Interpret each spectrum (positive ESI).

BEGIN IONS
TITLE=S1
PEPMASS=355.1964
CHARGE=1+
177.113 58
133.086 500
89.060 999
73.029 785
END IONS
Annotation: Likely formula C15H30O9 ([M+H]+, ion C15H31O9+). Class: Carboxylic acids and derivatives. Confidence 0.98. tR 0.5 min.
Chance of each structure for C15H30O9 [M+H]+: 22% O=COCCOCCOCCOCCOCCOCCOCCO (in silico); 78% other
Peaks: 73.029 C3H5O2+; 89.060 C4H9O2+; 133.086 C6H13O3+; 177.113 C8H17O4+

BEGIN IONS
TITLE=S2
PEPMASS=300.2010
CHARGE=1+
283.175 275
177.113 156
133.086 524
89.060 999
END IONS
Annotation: Hexaethylene glycol, OCCOCCOCCOCCOCCOCCO; C12H26O7, [M+NH4]+. No standard was run. Class: Organooxygen compounds. Confidence 0.95. tR 0.5 min.
Chance of each structure for C12H26O7 [M+NH4]+: 95% Hexaethylene glycol, OCCOCCOCCOCCOCCOCCO; 5% other
Peaks: 89.060 C4H9O2+ (piece *CCOCCO); 133.086 C6H13O3+ (piece *CCOCCOCCO); 283.175 C12H27O7+ (NH3 lost)

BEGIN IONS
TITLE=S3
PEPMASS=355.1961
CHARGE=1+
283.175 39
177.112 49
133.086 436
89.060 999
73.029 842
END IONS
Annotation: Likely formula C15H30O9 ([M+H]+, ion C15H31O9+). Confidence 0.98. tR 0.1 min.
Chance of each structure for C15H30O9 [M+H]+: 22% O=COCCOCCOCCOCCOCCOCCOCCO (in silico); 78% other
Peaks: 73.029 C3H5O2+; 89.060 C4H9O2+; 133.086 C6H13O3+; 177.112 C8H17O4+

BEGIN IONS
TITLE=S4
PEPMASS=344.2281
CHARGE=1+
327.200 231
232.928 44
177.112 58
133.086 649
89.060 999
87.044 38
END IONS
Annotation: heptaethylene glycol, OCCOCCOCCOCCOCCOCCOCCO; C14H30O8, [M+NH4]+. No standard was run. Class: Organooxygen compounds. Confidence 0.95. tR 0.4 min.
Chance of each structure for C14H30O8 [M+NH4]+: 95% heptaethylene glycol, OCCOCCOCCOCCOCCOCCOCCO; 5% other
Peaks: 89.060 C4H9O2+ (piece *CCOCCO); 133.086 C6H13O3+ (piece *CCOCCOCCO); 177.112 C8H17O4+ (piece *CCOCCOCCOCCO); 327.200 C14H31O8+ (NH3 lost)

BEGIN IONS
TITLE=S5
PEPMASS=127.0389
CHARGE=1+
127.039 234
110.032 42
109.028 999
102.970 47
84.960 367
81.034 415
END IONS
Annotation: Composition C6H7O3+; not identified further. Confidence 1.00. tR 0.4 min.
Peaks: 81.034 C5H5O+ (CH2O2 lost); 109.028 C6H5O2+ (H2O lost); 127.039 C6H7O3+ precursor

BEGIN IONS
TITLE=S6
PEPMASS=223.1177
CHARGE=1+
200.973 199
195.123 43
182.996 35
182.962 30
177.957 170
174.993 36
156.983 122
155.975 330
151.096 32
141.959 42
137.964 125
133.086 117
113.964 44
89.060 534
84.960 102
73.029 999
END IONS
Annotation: Likely formula C9H18O6 ([M+H]+, ion C9H19O6+). Confidence 0.93. tR 0.4 min.
Chance of each structure for C9H18O6 [M+H]+: 62% 2-[2-[2-(2-hydroxyethoxy)ethoxy]ethoxy]ethyl formate, O=COCCOCCOCCOCCO; 38% other
Peaks: 73.029 C3H5O2+; 89.060 C4H9O2+; 133.086 C6H13O3+ (C3H6O3 lost); 195.123 C8H19O5+ (CO lost)

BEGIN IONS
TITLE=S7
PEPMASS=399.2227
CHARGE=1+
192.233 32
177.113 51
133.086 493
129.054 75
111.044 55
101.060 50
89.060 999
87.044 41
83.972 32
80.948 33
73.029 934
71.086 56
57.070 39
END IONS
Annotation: Likely formula C17H34O10 ([M+H]+, ion C17H35O10+). Confidence 0.93. tR 0.3 min.
Chance of each structure for C17H34O10 [M+H]+: 17% O=COCCOCCOCCOCCOCCOCCOCCOCCO (in silico); 15% O=C(O)CCOCCOCCOCCOCCOCCOCCOCCO; 68% other
Peaks: 71.086 C5H11+; 73.029 C3H5O2+; 87.044 C4H7O2+; 89.060 C4H9O2+; 101.060 C5H9O2+; 111.044 C6H7O2+; 129.054 C6H9O3+; 133.086 C6H13O3+; 177.113 C8H17O4+

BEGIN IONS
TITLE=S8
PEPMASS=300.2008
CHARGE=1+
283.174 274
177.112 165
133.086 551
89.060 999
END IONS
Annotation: Hexaethylene glycol, OCCOCCOCCOCCOCCOCCO; C12H26O7, [M+NH4]+. No standard was run. Class: Organooxygen compounds. Confidence 0.94. tR 0.1 min.
Chance of each structure for C12H26O7 [M+NH4]+: 94% Hexaethylene glycol, OCCOCCOCCOCCOCCOCCO; 6% other
Peaks: 89.060 C4H9O2+ (piece *CCOCCO); 133.086 C6H13O3+ (piece *CCOCCOCCO); 283.174 C12H27O7+ (NH3 lost)

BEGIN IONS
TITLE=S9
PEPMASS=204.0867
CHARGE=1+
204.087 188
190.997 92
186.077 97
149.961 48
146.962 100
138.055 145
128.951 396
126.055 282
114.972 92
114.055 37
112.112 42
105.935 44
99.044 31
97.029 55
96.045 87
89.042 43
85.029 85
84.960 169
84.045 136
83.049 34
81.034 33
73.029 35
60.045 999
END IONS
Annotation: Composition C8H14NO5+; not identified further. Confidence 0.99. tR 0.3 min.
Peaks: 60.045 C2H6NO+; 84.045 C4H6NO+; 85.029 C4H5O2+; 96.045 C5H6NO+; 97.029 C5H5O2+; 126.055 C6H8NO2+ (C2H6O3 lost); 138.055 C7H8NO2+ (CH6O3 lost); 186.077 C8H12NO4+ (H2O lost); 204.087 C8H14NO5+ precursor

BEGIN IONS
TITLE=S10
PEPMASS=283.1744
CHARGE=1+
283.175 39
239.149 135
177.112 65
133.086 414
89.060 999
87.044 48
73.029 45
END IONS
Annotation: Putatively Hexaethylene glycol (C12H26O7, [M+H]+): OCCOCCOCCOCCOCCOCCO. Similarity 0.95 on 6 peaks. Possibly an in-source product of S8. tR 0.1 min.
Peaks: 87.044 C4H7O2+; 89.060 C4H9O2+ (piece *CCOCCO); 133.086 C6H13O3+ (piece *CCOCCOCCO); 177.112 C8H17O4+ (piece *CCOCCOCCOCCO); 239.149 C10H23O6+ (C2H4O lost); 283.175 C12H27O7+ precursor

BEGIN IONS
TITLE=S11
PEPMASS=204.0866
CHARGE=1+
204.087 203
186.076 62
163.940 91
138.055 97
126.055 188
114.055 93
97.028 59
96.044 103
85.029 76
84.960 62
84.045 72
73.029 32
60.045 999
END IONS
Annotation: Composition C8H14NO5+; not identified further. Confidence 1.00. tR 0.5 min.
Peaks: 60.045 C2H6NO+; 84.045 C4H6NO+; 85.029 C4H5O2+; 96.044 C5H6NO+; 97.028 C5H5O2+; 114.055 C5H8NO2+ (C3H6O3 lost); 126.055 C6H8NO2+ (C2H6O3 lost); 138.055 C7H8NO2+ (CH6O3 lost); 186.076 C8H12NO4+ (H2O lost); 204.087 C8H14NO5+ precursor

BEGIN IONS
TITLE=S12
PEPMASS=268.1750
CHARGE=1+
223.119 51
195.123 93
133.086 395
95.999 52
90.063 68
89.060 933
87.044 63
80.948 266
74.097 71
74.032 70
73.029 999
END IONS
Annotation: Likely formula C11H22O6 ([M+NH4]+, ion C11H26NO6+). Confidence 0.98. tR 0.5 min.
Chance of each structure for C11H22O6 [M+NH4]+: 10% CCOCCOCCOCCOCCOC=O (in silico); 9% 3-[2-[2-[2-(2-hydroxyethoxy)ethoxy]ethoxy]ethoxy]propanal, O=CCCOCCOCCOCCOCCO; 4% 2-[2-[2-[2-(oxiran-2-ylmethoxy)ethoxy]ethoxy]ethoxy]ethanol, OCCOCCOCCOCCOCC1CO1; 77% other
Peaks: 73.029 C3H5O2+; 87.044 C4H7O2+; 89.060 C4H9O2+; 133.086 C6H13O3+; 195.123 C8H19O5+ (C3H7NO lost)

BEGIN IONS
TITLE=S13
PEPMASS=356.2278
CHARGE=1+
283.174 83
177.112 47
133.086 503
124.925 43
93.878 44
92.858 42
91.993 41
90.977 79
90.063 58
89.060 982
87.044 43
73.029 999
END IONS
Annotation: Likely formula C15H30O8 ([M+NH4]+, ion C15H34NO8+). Confidence 0.97. tR 0.5 min.
Chance of each structure for C15H30O8 [M+NH4]+: 18% CCOC(=O)CCOCCOCCOCCOCCOCCO; 13% O=CCCOCCOCCOCCOCCOCCOCCO (in silico); 6% OCCOCCOCCOCCOCCOCCOCC1CO1; 63% other
Peaks: 73.029 C3H5O2+; 87.044 C4H7O2+; 89.060 C4H9O2+; 133.086 C6H13O3+; 177.112 C8H17O4+; 283.174 C12H27O7+ (C3H7NO lost)

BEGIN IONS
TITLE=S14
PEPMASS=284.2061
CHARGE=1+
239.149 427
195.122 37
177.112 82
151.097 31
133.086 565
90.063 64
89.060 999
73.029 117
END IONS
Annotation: Likely formula C12H26O6 ([M+NH4]+, ion C12H30NO6+). Class: Organooxygen compounds. Confidence 0.92. tR 0.4 min.
Chance of each structure for C12H26O6 [M+NH4]+: 54% 3,6,9,12,15-Pentaoxaheptadecan-1-ol, CCOCCOCCOCCOCCOCCO; 46% other
Peaks: 73.029 C3H5O2+; 89.060 C4H9O2+; 133.086 C6H13O3+; 239.149 C10H23O6+ (C2H7N lost)

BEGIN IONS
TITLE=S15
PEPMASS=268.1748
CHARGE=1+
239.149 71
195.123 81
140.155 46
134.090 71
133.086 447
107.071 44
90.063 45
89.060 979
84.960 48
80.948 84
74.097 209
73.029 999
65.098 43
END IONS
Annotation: Composition C11H26NO6+; not identified further. Confidence 1.00. tR 0.1 min.
Peaks: 73.029 C3H5O2+; 89.060 C4H9O2+; 133.086 C6H13O3+; 195.123 C8H19O5+ (C3H7NO lost); 239.149 C10H23O6+ (CH3N lost)

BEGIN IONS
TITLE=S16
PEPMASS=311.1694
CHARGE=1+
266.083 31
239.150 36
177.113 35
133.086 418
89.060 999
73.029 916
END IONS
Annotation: Likely formula C13H26O8 ([M+H]+, ion C13H27O8+). Confidence 0.98. tR 0.5 min.
Chance of each structure for C13H26O8 [M+H]+: 58% O=COCCOCCOCCOCCOCCOCCO; 3% O=C(O)CCOCCOCCOCCOCCOCCO; 39% other
Peaks: 73.029 C3H5O2+; 89.060 C4H9O2+; 133.086 C6H13O3+

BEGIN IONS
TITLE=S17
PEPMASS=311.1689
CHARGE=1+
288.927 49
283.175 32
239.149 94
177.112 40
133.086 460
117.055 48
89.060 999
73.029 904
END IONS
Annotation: Likely formula C13H26O8 ([M+H]+, ion C13H27O8+). Class: Carboxylic acids and derivatives. Confidence 0.98. tR 0.1 min.
Chance of each structure for C13H26O8 [M+H]+: 58% O=COCCOCCOCCOCCOCCOCCO; 3% O=C(O)CCOCCOCCOCCOCCOCCO; 39% other
Peaks: 73.029 C3H5O2+; 89.060 C4H9O2+; 117.055 C5H9O3+; 133.086 C6H13O3+; 177.112 C8H17O4+; 239.149 C10H23O6+ (C3H4O2 lost)

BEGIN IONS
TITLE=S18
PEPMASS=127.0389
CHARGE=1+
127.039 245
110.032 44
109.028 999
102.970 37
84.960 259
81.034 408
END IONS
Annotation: Composition C6H7O3+; not identified further. Confidence 1.00. tR 0.2 min.
Peaks: 81.034 C5H5O+ (CH2O2 lost); 109.028 C6H5O2+ (H2O lost); 127.039 C6H7O3+ precursor

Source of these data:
Mass spectrometer: Q Exactive
Run type: blank
Method: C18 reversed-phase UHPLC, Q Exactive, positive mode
Data set: EMP 500 Metabolomics
